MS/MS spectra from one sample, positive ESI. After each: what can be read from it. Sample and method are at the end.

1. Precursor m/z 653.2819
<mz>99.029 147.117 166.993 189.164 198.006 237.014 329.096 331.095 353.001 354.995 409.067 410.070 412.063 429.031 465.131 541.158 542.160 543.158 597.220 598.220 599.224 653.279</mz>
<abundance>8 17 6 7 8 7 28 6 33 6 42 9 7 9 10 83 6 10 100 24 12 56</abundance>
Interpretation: C36H40F3N2O6+ fits the precursor and fragments; [M+H]+ of C36H39F3N2O6. Structure not assigned. Retention time: 8.7 min.
Fragment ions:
331.095 C21H15O4+
409.067 C23H12F3O4+
412.063 C21H12F2NO6+
429.031 C20H8F3N2O6+
465.131 C27H20F3O4+
541.158 C28H24F3N2O6+
597.220 C32H32F3N2O6+ (C4H8 lost)
653.279 C36H40F3N2O6+ precursor

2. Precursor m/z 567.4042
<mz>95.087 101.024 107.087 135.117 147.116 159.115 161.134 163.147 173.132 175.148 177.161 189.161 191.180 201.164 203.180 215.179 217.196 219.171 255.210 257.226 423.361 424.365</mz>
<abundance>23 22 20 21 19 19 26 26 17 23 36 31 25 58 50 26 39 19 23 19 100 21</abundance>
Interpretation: The ion is C36H55O5+. Class: Prenol lipids. Estimated probability 0.97. Retention time: 7.8 min.
Fragment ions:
101.024 C4H5O3+
135.117 C10H15+
147.116 C11H15+
163.147 C12H19+
173.132 C13H17+
175.148 C13H19+
191.180 C14H23+
201.164 C15H21+
203.180 C15H23+
215.179 C16H23+
217.196 C16H25+
255.210 C19H27+
257.226 C19H29+
423.361 C30H47O+

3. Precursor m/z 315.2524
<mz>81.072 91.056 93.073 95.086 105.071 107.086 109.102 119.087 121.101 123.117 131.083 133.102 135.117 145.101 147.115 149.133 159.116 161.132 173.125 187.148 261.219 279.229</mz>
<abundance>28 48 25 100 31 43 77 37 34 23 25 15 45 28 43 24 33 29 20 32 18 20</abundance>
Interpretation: The ion is C18H35O4+. This ion alone may not settle the call. Estimated probability 0.98. Retention time: 5.6 min.
Fragment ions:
95.086 C7H11+
107.086 C8H11+
109.102 C8H13+
121.101 C9H13+
123.117 C9H15+
133.102 C10H13+
135.117 C10H15+
145.101 C11H13+
149.133 C11H17+
159.116 C12H15+
161.132 C12H17+

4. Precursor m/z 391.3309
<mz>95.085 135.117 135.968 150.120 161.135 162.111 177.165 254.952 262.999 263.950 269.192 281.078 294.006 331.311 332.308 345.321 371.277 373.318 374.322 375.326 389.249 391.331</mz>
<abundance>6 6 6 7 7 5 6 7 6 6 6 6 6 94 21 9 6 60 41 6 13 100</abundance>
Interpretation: The ion is C24H43N2O2+. Estimated probability 0.93. Retention time: 6.6 min.
Fragment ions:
95.085 C7H11+
135.117 C10H15+
177.165 C13H21+
331.311 C22H39N2+ (C2H4O2 lost)
332.308 C23H40O+•
391.331 C24H43N2O2+ precursor

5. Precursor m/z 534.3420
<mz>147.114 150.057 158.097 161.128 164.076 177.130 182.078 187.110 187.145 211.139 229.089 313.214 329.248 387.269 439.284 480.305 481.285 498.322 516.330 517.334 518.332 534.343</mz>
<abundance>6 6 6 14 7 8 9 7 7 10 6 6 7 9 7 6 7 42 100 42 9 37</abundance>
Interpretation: The ion is C30H48NO7+. Estimated probability 0.91. Retention time: 5.2 min.
Fragment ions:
329.248 C22H33O2+
387.269 C28H35O+
439.284 C28H39O4+ (C2H9NO3 lost)
498.322 C30H44NO5+ (2 H2O lost)
516.330 C30H46NO6+ (H2O lost)
534.343 C30H48NO7+ precursor

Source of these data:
Organism: Mus musculus
MS platform: impact
Health: healthy
Extract: methanol-water (1:1)
Material: caecum tissue
Method: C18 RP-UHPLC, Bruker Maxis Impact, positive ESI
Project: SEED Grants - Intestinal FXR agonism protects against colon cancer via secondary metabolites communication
